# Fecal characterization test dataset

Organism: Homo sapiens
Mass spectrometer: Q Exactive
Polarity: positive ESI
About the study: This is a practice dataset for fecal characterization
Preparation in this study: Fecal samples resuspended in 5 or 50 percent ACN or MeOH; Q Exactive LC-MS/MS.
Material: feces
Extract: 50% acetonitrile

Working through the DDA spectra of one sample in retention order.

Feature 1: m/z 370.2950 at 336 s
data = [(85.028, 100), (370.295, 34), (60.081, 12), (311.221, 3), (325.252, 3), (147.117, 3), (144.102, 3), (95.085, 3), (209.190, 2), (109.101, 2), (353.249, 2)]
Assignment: Level 3: CAR 14:1 | C21H39NO4 | [M+H]+. Double-bond position and branching are not determined.
Peak assignments: 60.081 = C3H10N+; 85.028 = C4H5O2+; 370.295 = C21H40NO4+ precursor

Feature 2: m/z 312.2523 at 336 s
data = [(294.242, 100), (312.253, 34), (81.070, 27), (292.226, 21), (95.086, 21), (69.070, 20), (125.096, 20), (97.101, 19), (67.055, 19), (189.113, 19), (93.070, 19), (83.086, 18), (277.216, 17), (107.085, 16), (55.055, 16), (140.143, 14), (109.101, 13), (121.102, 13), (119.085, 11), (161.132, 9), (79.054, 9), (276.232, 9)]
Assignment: The ion is C18H34NO3+. (p = 0.97).
Peak assignments: 55.055 = C4H7+; 67.055 = C5H7+; 69.070 = C5H9+; 79.054 = C6H7+; 81.070 = C6H9+; 83.086 = C6H11+; 93.070 = C7H9+; 95.086 = C7H11+; 97.101 = C7H13+; 107.085 = C8H11+; 109.101 = C8H13+; 119.085 = C9H11+; 121.102 = C9H13+; 125.096 = C8H13O+; 140.143 = C9H18N+; 161.132 = C12H17+; 276.232 = C18H30NO+; 277.216 = C18H29O2+; 294.242 = C18H32NO2+; 312.253 = C18H34NO3+ precursor

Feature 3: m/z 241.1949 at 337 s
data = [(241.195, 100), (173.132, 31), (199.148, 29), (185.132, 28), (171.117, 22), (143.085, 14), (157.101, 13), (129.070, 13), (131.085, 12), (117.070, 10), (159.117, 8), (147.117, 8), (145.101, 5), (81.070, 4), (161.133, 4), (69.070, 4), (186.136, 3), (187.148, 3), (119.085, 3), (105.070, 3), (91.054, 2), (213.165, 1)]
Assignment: The ion is C18H25+. (p = 0.99).
Peak assignments: 69.070 = C5H9+; 81.070 = C6H9+; 91.054 = C7H7+; 105.070 = C8H9+; 117.070 = C9H9+; 119.085 = C9H11+; 129.070 = C10H9+; 131.085 = C10H11+; 143.085 = C11H11+; 145.101 = C11H13+; 147.117 = C11H15+; 157.101 = C12H13+; 159.117 = C12H15+; 161.133 = C12H17+; 171.117 = C13H15+; 173.132 = C13H17+; 185.132 = C14H17+; 187.148 = C14H19+; 199.148 = C15H19+; 241.195 = C18H25+ precursor

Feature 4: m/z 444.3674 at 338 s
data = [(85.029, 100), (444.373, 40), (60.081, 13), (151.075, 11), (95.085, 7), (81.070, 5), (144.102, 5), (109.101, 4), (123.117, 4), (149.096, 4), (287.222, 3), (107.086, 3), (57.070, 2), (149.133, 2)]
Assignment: acylcarnitine; CAR 18:0;O; C25H49NO5; [M+H]+.
Peak assignments: 60.081 = C3H10N+; 81.070 = C6H9+; 85.029 = C4H5O2+; 95.085 = C7H11+; 109.101 = C8H13+; 123.117 = C9H15+; 144.102 = C7H14NO2+; 151.075 = C9H11O2+; 444.373 = C25H50NO5+ precursor

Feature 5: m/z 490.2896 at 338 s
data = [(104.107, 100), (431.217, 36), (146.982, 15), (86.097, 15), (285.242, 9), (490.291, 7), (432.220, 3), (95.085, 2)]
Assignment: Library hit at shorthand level: LPC 14:0 | C22H46NO7P | [M+Na]+. Belongs to lysophosphatidylcholine.
Peak assignments: 86.097 = C5H12N+; 104.107 = C5H14NO+; 146.982 = C2H5NaO4P+; 285.242 = C17H33O3+; 431.217 = C19H37NaO7P+; 490.291 = C22H46NNaO7P+ precursor

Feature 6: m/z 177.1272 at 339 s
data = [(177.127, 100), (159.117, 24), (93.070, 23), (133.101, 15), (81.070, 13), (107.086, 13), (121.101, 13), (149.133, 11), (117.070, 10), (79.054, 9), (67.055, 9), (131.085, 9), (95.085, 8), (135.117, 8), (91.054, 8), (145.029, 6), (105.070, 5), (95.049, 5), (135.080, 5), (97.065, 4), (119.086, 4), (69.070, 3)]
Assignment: The ion is C12H17O+. Possibly formed in the source. (p = 1.00).
Peak assignments: 67.055 = C5H7+; 69.070 = C5H9+; 79.054 = C6H7+; 81.070 = C6H9+; 91.054 = C7H7+; 93.070 = C7H9+; 95.049 = C6H7O+; 95.085 = C7H11+; 97.065 = C6H9O+; 105.070 = C8H9+; 107.086 = C8H11+; 117.070 = C9H9+; 119.086 = C9H11+; 121.101 = C9H13+; 131.085 = C10H11+; 133.101 = C10H13+; 135.080 = C9H11O+; 135.117 = C10H15+; 149.133 = C11H17+; 159.117 = C12H15+; 177.127 = C12H17O+ precursor

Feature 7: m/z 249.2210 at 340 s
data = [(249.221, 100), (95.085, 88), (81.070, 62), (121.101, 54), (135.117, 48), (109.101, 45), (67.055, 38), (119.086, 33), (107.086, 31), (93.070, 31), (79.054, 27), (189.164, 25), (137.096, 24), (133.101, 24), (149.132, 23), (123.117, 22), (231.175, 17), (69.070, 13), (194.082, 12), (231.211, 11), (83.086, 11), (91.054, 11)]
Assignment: The ion is C17H29O+. (p = 1.00).
Peak assignments: 67.055 = C5H7+; 69.070 = C5H9+; 79.054 = C6H7+; 81.070 = C6H9+; 83.086 = C6H11+; 91.054 = C7H7+; 93.070 = C7H9+; 95.085 = C7H11+; 107.086 = C8H11+; 109.101 = C8H13+; 119.086 = C9H11+; 121.101 = C9H13+; 123.117 = C9H15+; 133.101 = C10H13+; 135.117 = C10H15+; 137.096 = C9H13O+; 149.132 = C11H17+; 189.164 = C14H21+; 231.211 = C17H27+; 249.221 = C17H29O+ precursor

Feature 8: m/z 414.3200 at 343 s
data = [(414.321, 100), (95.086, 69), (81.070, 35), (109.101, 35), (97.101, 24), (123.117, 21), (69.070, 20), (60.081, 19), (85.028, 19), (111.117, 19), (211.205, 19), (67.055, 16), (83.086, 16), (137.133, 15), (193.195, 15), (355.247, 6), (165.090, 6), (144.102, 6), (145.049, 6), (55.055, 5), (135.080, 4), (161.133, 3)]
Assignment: The ion is C23H44NO5+. (p = 1.00).
Peak assignments: 55.055 = C4H7+; 60.081 = C3H10N+; 67.055 = C5H7+; 69.070 = C5H9+; 81.070 = C6H9+; 83.086 = C6H11+; 85.028 = C4H5O2+; 95.086 = C7H11+; 97.101 = C7H13+; 109.101 = C8H13+; 111.117 = C8H15+; 123.117 = C9H15+; 135.080 = C9H11O+; 137.133 = C10H17+; 144.102 = C7H14NO2+; 145.049 = C6H9O4+; 161.133 = C12H17+; 165.090 = C10H13O2+; 193.195 = C14H25+; 211.205 = C14H27O+; 355.247 = C20H35O5+; 414.321 = C23H44NO5+ precursor

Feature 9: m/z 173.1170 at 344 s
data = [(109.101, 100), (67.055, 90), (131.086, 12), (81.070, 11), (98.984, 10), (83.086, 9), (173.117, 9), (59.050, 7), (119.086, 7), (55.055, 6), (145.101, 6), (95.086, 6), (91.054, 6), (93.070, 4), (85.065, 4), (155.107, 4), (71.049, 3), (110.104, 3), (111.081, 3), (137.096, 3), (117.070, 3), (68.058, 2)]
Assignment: The ion is C9H17O3+. (p = 1.00).
Peak assignments: 55.055 = C4H7+; 59.050 = C3H7O+; 67.055 = C5H7+; 81.070 = C6H9+; 83.086 = C6H11+; 91.054 = C7H7+; 95.086 = C7H11+; 109.101 = C8H13+; 119.086 = C9H11+; 173.117 = C9H17O3+ precursor

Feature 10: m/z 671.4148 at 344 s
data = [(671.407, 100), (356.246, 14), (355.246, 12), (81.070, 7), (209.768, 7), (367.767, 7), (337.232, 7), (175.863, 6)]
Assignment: No annotation.

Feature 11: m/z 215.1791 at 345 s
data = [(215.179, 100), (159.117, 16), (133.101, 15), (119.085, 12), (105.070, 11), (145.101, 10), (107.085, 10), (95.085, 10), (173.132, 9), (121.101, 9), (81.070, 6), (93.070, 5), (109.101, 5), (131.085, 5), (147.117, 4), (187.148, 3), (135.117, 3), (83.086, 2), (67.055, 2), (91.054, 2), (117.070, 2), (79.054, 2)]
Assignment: The ion is C16H23+. (p = 1.00).
Peak assignments: 67.055 = C5H7+; 79.054 = C6H7+; 81.070 = C6H9+; 83.086 = C6H11+; 91.054 = C7H7+; 93.070 = C7H9+; 95.085 = C7H11+; 105.070 = C8H9+; 107.085 = C8H11+; 109.101 = C8H13+; 117.070 = C9H9+; 119.085 = C9H11+; 121.101 = C9H13+; 131.085 = C10H11+; 133.101 = C10H13+; 135.117 = C10H15+; 145.101 = C11H13+; 147.117 = C11H15+; 159.117 = C12H15+; 173.132 = C13H17+; 187.148 = C14H19+; 215.179 = C16H23+ precursor

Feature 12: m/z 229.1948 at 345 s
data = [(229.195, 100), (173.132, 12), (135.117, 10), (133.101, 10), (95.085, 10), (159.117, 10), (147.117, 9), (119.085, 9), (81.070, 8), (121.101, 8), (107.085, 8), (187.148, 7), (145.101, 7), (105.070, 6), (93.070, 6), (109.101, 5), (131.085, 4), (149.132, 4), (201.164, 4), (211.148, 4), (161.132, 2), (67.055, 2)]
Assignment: The ion is C17H25+. (p = 0.99).
Peak assignments: 67.055 = C5H7+; 81.070 = C6H9+; 93.070 = C7H9+; 95.085 = C7H11+; 105.070 = C8H9+; 107.085 = C8H11+; 109.101 = C8H13+; 119.085 = C9H11+; 121.101 = C9H13+; 131.085 = C10H11+; 133.101 = C10H13+; 135.117 = C10H15+; 145.101 = C11H13+; 147.117 = C11H15+; 149.132 = C11H17+; 159.117 = C12H15+; 161.132 = C12H17+; 173.132 = C13H17+; 187.148 = C14H19+; 201.164 = C15H21+; 229.195 = C17H25+ precursor

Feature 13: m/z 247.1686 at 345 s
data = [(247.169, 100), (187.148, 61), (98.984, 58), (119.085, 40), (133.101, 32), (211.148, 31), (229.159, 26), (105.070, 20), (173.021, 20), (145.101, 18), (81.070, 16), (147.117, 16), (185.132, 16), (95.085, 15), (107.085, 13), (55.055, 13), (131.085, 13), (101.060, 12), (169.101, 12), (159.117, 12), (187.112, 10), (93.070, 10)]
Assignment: The ion is C16H23O2+. Possibly formed in the source. (p = 1.00).
Peak assignments: 55.055 = C4H7+; 81.070 = C6H9+; 93.070 = C7H9+; 95.085 = C7H11+; 101.060 = C5H9O2+; 105.070 = C8H9+; 107.085 = C8H11+; 119.085 = C9H11+; 131.085 = C10H11+; 133.101 = C10H13+; 145.101 = C11H13+; 147.117 = C11H15+; 159.117 = C12H15+; 169.101 = C13H13+; 185.132 = C14H17+; 187.112 = C13H15O+; 187.148 = C14H19+; 211.148 = C16H19+; 229.159 = C16H21O+; 247.169 = C16H23O2+ precursor

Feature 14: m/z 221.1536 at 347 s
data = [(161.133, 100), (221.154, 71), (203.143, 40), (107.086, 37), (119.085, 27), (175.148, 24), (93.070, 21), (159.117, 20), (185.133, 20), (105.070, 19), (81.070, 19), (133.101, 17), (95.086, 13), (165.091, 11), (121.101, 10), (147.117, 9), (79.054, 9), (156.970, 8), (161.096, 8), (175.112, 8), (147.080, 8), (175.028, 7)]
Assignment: C14H21O2+; most likely C14H20O2 as [M+H]+. No structure assigned. (p = 0.86).
Peak assignments: 79.054 = C6H7+; 81.070 = C6H9+; 93.070 = C7H9+; 95.086 = C7H11+; 105.070 = C8H9+; 107.086 = C8H11+; 119.085 = C9H11+; 121.101 = C9H13+; 133.101 = C10H13+; 147.080 = C10H11O+; 147.117 = C11H15+; 159.117 = C12H15+; 161.096 = C11H13O+; 161.133 = C12H17+; 165.091 = C10H13O2+; 175.112 = C12H15O+; 175.148 = C13H19+; 185.133 = C14H17+; 203.143 = C14H19O+; 221.154 = C14H21O2+ precursor

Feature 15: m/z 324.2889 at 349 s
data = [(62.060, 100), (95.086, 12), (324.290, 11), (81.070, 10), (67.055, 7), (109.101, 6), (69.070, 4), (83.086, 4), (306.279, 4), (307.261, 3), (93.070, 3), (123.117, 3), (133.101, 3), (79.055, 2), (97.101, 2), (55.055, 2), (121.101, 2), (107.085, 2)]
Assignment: Lipid NAE 18:2 (C20H37NO2, [M+H]+); chains and positions are not fixed. (p = 0.95).
Peak assignments: 62.060 = C2H8NO+; 67.055 = C5H7+; 69.070 = C5H9+; 81.070 = C6H9+; 95.086 = C7H11+; 109.101 = C8H13+; 324.290 = C20H38NO2+ precursor

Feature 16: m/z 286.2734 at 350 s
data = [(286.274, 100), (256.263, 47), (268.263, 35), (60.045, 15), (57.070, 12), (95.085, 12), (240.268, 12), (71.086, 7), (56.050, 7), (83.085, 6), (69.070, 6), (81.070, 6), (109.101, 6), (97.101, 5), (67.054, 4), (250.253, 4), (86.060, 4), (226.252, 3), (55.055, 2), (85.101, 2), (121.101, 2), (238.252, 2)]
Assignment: The ion is C17H36NO2+. Class: Organooxygen compounds. (p = 1.00).
Peak assignments: 55.055 = C4H7+; 56.050 = C3H6N+; 57.070 = C4H9+; 60.045 = C2H6NO+; 67.054 = C5H7+; 69.070 = C5H9+; 71.086 = C5H11+; 81.070 = C6H9+; 83.085 = C6H11+; 85.101 = C6H13+; 86.060 = C4H8NO+; 95.085 = C7H11+; 97.101 = C7H13+; 109.101 = C8H13+; 226.252 = C15H32N+; 240.268 = C16H34N+; 250.253 = C17H32N+; 256.263 = C16H34NO+; 268.263 = C17H34NO+; 286.274 = C17H36NO2+ precursor

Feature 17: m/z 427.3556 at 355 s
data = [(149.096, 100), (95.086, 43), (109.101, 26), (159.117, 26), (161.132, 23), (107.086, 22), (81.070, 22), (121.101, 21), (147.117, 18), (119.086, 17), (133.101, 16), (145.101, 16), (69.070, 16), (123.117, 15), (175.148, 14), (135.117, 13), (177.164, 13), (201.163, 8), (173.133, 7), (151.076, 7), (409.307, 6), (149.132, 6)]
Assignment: The ion is C29H47O2+. Class: Steroids and steroid derivatives. (p = 0.99).
Peak assignments: 69.070 = C5H9+; 81.070 = C6H9+; 95.086 = C7H11+; 107.086 = C8H11+; 109.101 = C8H13+; 119.086 = C9H11+; 121.101 = C9H13+; 123.117 = C9H15+; 133.101 = C10H13+; 135.117 = C10H15+; 145.101 = C11H13+; 147.117 = C11H15+; 149.096 = C10H13O+; 149.132 = C11H17+; 151.076 = C9H11O2+; 159.117 = C12H15+; 161.132 = C12H17+; 173.133 = C13H17+; 175.148 = C13H19+; 177.164 = C13H21+; 201.163 = C15H21+

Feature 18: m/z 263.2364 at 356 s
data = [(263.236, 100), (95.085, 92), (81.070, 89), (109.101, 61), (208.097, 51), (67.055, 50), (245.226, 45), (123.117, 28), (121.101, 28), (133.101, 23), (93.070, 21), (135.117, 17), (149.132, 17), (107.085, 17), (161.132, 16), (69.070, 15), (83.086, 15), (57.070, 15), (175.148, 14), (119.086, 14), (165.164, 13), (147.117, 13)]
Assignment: The ion is C18H31O+. (p = 1.00).
Peak assignments: 57.070 = C4H9+; 67.055 = C5H7+; 69.070 = C5H9+; 81.070 = C6H9+; 83.086 = C6H11+; 93.070 = C7H9+; 95.085 = C7H11+; 107.085 = C8H11+; 109.101 = C8H13+; 119.086 = C9H11+; 121.101 = C9H13+; 123.117 = C9H15+; 133.101 = C10H13+; 135.117 = C10H15+; 147.117 = C11H15+; 149.132 = C11H17+; 161.132 = C12H17+; 165.164 = C12H21+; 175.148 = C13H19+; 245.226 = C18H29+; 263.236 = C18H31O+ precursor

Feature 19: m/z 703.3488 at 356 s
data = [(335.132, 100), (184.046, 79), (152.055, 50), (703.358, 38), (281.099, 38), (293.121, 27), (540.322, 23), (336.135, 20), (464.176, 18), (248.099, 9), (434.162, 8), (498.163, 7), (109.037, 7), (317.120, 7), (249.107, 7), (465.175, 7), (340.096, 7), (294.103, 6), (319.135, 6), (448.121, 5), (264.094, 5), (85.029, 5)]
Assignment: Unknown.

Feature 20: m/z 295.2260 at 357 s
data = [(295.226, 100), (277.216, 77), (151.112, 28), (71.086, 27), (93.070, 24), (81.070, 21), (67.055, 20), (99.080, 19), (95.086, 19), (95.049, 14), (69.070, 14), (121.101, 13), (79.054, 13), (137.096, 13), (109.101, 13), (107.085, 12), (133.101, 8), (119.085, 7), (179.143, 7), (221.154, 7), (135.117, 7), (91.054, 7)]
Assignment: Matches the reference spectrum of FA 18:3;O: C18H30O3, ion [M+H]+. Compound class: fatty acid.
Peak assignments: 67.055 = C5H7+; 69.070 = C5H9+; 71.086 = C5H11+; 79.054 = C6H7+; 81.070 = C6H9+; 91.054 = C7H7+; 93.070 = C7H9+; 95.049 = C6H7O+; 95.086 = C7H11+; 99.080 = C6H11O+; 107.085 = C8H11+; 109.101 = C8H13+; 119.085 = C9H11+; 121.101 = C9H13+; 133.101 = C10H13+; 135.117 = C10H15+; 137.096 = C9H13O+; 151.112 = C10H15O+; 179.143 = C12H19O+; 277.216 = C18H29O2+; 295.226 = C18H31O3+ precursor

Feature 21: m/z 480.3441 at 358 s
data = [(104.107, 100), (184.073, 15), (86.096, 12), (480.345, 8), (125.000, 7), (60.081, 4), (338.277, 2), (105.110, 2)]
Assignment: The ion is C24H51NO6P+. Class: Glycerophospholipids. (p = 1.00).
Peak assignments: 60.081 = C3H10N+; 86.096 = C5H12N+; 104.107 = C5H14NO+; 125.000 = C2H6O4P+; 184.073 = C5H15NO4P+; 480.345 = C24H51NO6P+ precursor

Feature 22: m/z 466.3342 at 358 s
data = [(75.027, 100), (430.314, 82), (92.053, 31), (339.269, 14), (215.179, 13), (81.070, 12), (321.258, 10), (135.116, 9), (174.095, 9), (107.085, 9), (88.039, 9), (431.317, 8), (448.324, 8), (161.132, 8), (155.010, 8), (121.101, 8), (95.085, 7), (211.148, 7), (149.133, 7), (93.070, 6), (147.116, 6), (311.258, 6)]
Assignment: Level 3: related to the [M+H]+ ion of Met-HDCA, CSCCC(NC(=O)CCC(C)C1CCC2C3CC(O)C4CC(O)CCC4(C)C3CCC12C)C(=O)O, with -C2H2O2 (-58.0055 Da). Ion C27H48NO3S+, neutral C27H47NO3S. The link is tentative.
Peak assignments: 75.027 = C3H7S+; 81.070 = C6H9+; 92.053 = C3H10NS+; 93.070 = C7H9+; 95.085 = C7H11+; 107.085 = C8H11+; 121.101 = C9H13+; 135.116 = C10H15+; 147.116 = C11H15+; 149.133 = C11H17+; 161.132 = C12H17+; 174.095 = C8H16NOS+; 211.148 = C16H19+; 215.179 = C16H23+; 321.258 = C24H33+; 339.269 = C24H35O+; 430.314 = C27H44NOS+; 448.324 = C27H46NO2S+

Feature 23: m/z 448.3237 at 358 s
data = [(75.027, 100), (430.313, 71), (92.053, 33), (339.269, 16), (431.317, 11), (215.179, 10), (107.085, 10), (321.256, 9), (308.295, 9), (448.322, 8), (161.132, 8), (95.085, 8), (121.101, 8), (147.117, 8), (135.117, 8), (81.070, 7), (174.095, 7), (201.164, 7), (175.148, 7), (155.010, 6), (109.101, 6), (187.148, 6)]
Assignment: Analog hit: Met-HDCA | CSCCC(NC(=O)CCC(C)C1CCC2C3CC(O)C4CC(O)CCC4(C)C3CCC12C)C(=O)O | [M+H-H2O]+ | delta -58.0055 | -C2H2O2. That gives C27H46NO2S+. The formula is firmer than the structure.
Peak assignments: 75.027 = C3H7S+; 81.070 = C6H9+; 92.053 = C3H10NS+; 95.085 = C7H11+; 107.085 = C8H11+; 109.101 = C8H13+; 121.101 = C9H13+; 135.117 = C10H15+; 147.117 = C11H15+; 161.132 = C12H17+; 174.095 = C8H16NOS+; 175.148 = C13H19+; 187.148 = C14H19+; 201.164 = C15H21+; 215.179 = C16H23+; 339.269 = C24H35O+; 430.313 = C27H44NOS+; 448.322 = C27H46NO2S+ precursor

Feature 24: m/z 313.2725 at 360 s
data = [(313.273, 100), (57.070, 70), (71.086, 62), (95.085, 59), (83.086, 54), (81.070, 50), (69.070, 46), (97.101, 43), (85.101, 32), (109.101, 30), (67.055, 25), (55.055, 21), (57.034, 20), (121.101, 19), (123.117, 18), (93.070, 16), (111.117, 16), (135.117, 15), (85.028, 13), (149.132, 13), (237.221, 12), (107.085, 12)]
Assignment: The ion is C19H37O3+. Class: Glycerolipids. (p = 1.00).
Peak assignments: 55.055 = C4H7+; 57.034 = C3H5O+; 57.070 = C4H9+; 67.055 = C5H7+; 69.070 = C5H9+; 71.086 = C5H11+; 81.070 = C6H9+; 83.086 = C6H11+; 85.028 = C4H5O2+; 85.101 = C6H13+; 93.070 = C7H9+; 95.085 = C7H11+; 97.101 = C7H13+; 107.085 = C8H11+; 109.101 = C8H13+; 111.117 = C8H15+; 121.101 = C9H13+; 123.117 = C9H15+; 135.117 = C10H15+; 149.132 = C11H17+; 237.221 = C16H29O+; 313.273 = C19H37O3+ precursor

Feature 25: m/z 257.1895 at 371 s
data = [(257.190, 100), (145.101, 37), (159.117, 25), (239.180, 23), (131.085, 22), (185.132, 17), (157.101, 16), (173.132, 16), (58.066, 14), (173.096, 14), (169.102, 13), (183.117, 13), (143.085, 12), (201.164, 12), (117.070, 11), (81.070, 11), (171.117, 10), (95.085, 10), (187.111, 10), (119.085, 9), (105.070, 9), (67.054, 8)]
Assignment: The ion is C18H25O+. (p = 1.00).
Peak assignments: 67.054 = C5H7+; 81.070 = C6H9+; 95.085 = C7H11+; 105.070 = C8H9+; 117.070 = C9H9+; 119.085 = C9H11+; 131.085 = C10H11+; 143.085 = C11H11+; 145.101 = C11H13+; 157.101 = C12H13+; 159.117 = C12H15+; 169.102 = C13H13+; 171.117 = C13H15+; 173.096 = C12H13O+; 173.132 = C13H17+; 183.117 = C14H15+; 185.132 = C14H17+; 187.111 = C13H15O+; 201.164 = C15H21+; 239.180 = C18H23+; 257.190 = C18H25O+ precursor
